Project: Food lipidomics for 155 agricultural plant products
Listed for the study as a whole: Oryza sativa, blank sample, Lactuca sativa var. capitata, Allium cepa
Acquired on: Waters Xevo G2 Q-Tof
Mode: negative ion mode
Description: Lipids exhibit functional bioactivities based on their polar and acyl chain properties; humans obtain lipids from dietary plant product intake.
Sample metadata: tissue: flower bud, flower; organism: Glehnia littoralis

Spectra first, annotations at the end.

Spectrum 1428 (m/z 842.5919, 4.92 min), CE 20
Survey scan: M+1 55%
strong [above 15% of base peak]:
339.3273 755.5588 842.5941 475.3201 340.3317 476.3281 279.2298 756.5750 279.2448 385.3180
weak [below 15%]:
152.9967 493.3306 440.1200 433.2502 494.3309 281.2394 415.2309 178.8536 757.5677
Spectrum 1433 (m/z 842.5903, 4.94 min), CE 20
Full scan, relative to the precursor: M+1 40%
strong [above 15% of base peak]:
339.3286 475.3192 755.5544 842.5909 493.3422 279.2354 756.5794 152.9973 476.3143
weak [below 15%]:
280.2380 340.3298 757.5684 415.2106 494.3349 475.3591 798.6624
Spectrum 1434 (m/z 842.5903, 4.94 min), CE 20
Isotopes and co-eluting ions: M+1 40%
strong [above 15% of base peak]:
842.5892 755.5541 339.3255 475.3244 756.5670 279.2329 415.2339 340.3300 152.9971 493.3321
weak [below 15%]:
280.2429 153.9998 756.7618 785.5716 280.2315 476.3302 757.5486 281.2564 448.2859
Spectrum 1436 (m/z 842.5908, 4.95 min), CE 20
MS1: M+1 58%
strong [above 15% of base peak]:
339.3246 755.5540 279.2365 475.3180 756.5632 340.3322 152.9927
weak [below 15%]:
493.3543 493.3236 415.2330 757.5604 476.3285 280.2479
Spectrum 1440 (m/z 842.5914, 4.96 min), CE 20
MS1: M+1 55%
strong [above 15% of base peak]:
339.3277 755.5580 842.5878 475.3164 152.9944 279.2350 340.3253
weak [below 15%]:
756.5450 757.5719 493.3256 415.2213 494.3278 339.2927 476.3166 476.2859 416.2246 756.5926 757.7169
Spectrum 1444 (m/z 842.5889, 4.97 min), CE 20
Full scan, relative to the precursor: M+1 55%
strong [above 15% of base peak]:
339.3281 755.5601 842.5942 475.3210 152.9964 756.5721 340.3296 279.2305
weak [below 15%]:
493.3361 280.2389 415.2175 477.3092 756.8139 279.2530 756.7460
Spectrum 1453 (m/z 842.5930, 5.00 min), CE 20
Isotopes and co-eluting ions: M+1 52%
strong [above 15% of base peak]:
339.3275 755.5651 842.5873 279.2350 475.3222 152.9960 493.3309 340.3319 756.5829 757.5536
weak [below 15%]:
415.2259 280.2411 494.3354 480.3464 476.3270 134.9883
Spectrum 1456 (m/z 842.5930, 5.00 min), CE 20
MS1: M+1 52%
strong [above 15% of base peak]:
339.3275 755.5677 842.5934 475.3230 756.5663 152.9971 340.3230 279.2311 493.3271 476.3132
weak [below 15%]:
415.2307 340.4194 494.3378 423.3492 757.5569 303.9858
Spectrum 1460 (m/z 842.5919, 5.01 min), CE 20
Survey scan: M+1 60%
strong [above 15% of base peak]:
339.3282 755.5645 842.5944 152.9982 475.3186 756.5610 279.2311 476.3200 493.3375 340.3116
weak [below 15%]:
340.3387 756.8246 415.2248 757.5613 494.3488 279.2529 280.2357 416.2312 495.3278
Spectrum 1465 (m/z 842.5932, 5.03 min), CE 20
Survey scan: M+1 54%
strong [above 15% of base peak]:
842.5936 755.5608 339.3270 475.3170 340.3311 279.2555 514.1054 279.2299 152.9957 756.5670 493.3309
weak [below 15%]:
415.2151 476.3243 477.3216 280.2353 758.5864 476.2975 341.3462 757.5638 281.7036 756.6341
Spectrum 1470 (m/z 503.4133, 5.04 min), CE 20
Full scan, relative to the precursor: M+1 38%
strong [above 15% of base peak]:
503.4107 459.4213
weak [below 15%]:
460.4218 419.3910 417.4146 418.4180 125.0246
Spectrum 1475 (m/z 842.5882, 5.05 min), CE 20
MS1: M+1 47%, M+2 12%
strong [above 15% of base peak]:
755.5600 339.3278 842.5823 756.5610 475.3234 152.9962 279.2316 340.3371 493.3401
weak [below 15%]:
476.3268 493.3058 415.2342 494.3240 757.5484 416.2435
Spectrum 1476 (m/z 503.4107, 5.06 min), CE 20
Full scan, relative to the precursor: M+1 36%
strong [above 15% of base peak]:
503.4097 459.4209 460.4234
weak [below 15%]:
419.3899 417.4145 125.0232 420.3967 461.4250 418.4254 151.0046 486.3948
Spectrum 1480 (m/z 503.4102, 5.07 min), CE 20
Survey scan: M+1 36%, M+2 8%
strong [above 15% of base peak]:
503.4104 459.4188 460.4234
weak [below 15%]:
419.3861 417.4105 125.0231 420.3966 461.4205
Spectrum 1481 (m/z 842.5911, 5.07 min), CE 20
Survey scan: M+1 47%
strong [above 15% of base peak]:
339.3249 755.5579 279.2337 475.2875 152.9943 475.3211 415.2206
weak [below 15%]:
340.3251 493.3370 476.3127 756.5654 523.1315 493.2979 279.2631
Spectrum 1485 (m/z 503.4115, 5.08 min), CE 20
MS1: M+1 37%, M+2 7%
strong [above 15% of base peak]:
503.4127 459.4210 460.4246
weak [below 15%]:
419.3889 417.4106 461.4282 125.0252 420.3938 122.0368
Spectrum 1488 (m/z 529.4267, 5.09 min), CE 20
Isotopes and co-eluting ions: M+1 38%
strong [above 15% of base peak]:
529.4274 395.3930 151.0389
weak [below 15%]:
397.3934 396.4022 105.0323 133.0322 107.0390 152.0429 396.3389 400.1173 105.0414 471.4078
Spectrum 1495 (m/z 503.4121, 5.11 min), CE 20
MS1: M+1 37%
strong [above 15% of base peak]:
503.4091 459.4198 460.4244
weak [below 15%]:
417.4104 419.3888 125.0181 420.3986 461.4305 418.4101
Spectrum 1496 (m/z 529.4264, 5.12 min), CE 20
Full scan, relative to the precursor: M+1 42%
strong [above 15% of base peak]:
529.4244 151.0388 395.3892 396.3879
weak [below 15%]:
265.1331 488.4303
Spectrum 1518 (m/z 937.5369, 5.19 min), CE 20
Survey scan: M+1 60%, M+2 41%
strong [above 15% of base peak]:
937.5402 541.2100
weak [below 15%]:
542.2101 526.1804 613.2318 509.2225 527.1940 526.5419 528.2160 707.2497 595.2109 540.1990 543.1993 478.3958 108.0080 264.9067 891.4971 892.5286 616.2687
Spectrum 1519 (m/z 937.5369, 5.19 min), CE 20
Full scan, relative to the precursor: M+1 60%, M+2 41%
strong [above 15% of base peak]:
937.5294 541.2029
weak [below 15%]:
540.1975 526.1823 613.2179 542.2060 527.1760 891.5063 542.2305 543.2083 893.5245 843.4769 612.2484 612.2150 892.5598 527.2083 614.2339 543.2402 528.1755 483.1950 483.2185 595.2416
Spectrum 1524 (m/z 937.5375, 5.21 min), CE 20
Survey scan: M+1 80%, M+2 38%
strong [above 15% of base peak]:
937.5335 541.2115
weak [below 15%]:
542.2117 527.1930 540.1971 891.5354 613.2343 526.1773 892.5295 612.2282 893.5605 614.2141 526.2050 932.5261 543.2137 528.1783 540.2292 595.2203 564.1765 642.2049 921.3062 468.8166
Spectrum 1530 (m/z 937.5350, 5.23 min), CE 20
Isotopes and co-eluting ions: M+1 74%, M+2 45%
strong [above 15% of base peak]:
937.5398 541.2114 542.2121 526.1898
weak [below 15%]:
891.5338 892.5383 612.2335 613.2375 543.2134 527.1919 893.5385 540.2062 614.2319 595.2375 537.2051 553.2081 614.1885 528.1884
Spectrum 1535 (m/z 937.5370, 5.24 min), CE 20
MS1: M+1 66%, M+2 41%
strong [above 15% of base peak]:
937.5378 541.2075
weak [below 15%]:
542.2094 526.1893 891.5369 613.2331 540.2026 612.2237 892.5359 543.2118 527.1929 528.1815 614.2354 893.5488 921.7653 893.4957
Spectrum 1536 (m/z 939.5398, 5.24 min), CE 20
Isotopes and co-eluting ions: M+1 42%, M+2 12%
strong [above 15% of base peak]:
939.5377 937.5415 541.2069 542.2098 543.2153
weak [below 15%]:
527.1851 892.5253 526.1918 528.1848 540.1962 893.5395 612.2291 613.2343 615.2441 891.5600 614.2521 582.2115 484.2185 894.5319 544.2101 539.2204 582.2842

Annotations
1428 (842.5919): Level 3: PS 18:2_22:0 | C46H86NO10P | [M-H]-.
1433 (842.5903): phosphatidylserine; PS 18:2_22:0; C46H86NO10P; [M-H]-.
1434 (842.5903): [M-H]- of PS 18:2_22:0, C46H86NO10P (rule-based lipid annotation).
1436 (842.5908): Ion C46H85NO10P-, likely [M-H]- of C46H86NO10P; structure open. Class: Glycerophospholipids.
1440 (842.5914): Lipid: PS 18:2_22:0 (C46H86NO10P, [M-H]-). Double-bond positions are not determined.
1444 (842.5889): PS 18:2_22:0, C46H86NO10P, [M-H]-; phosphatidylserine by its class-specific fragments.
1453 (842.5930): PS 18:2_22:0, C46H86NO10P, [M-H]-; phosphatidylserine by its class-specific fragments.
1456 (842.5930): Ion C46H85NO10P-, likely [M-H]- of C46H86NO10P; structure open. Class: Glycerophospholipids.
1460 (842.5919): phosphatidylserine; PS 18:2_22:0; C46H86NO10P; [M-H]-.
1465 (842.5932): Head-group and chain ions give phosphatidylserine: PS 18:2_22:0, C46H86NO10P, [M-H]-.
1470 (503.4133): Ion C32H55O4-, likely [M-H]- of C32H56O4; structure open. Class: Organooxygen compounds.
Chance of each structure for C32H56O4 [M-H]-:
- 1-(2,4,6-trihydroxyphenyl)hexacosan-1-one, CCCCCCCCCCCCCCCCCCCCCCCCCC(=O)c1c(O)cc(O)cc1O, p=0.46
- none of these, p=0.54
1475 (842.5882): Lipid: PS 18:2_22:0 (C46H86NO10P, [M-H]-).
1476 (503.4107): Ion C32H55O4-, likely [M-H]- of C32H56O4; structure open. Class: Organooxygen compounds.
Chance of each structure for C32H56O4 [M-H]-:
- 1-(2,4,6-trihydroxyphenyl)hexacosan-1-one, CCCCCCCCCCCCCCCCCCCCCCCCCC(=O)c1c(O)cc(O)cc1O, p=0.46
- none of these, p=0.54
1480 (503.4102): Ion C32H55O4-, likely [M-H]- of C32H56O4; structure open. Class: Organooxygen compounds.
Chance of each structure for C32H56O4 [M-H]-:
- 1-(2,4,6-trihydroxyphenyl)hexacosan-1-one, CCCCCCCCCCCCCCCCCCCCCCCCCC(=O)c1c(O)cc(O)cc1O, p=0.46
- none of these, p=0.54
1481 (842.5911): [M-H]- of PS 18:2_22:0, C46H86NO10P (rule-based lipid annotation). Chain lengths come from the fragments; sn-positions and double-bond positions are open.
1485 (503.4115): Ion C32H55O4-, likely [M-H]- of C32H56O4; structure open.
Chance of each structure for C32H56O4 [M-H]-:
- 1-(2,4,6-trihydroxyphenyl)hexacosan-1-one, CCCCCCCCCCCCCCCCCCCCCCCCCC(=O)c1c(O)cc(O)cc1O, p=0.46
- none of these, p=0.54
1488 (529.4267): No annotation.
1495 (503.4121): Ion C32H55O4-, likely [M-H]- of C32H56O4; structure open. Class: Organooxygen compounds.
Chance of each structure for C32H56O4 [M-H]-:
- 1-(2,4,6-trihydroxyphenyl)hexacosan-1-one, CCCCCCCCCCCCCCCCCCCCCCCCCC(=O)c1c(O)cc(O)cc1O, p=0.46
- none of these, p=0.54
1496 (529.4264): Not annotated.
1518 (937.5369): Unknown.
1519 (937.5369): Not annotated.
1524 (937.5375): Unassigned.
1530 (937.5350): Unassigned.
1535 (937.5370): Not annotated.
1536 (939.5398): No confident match or formula.
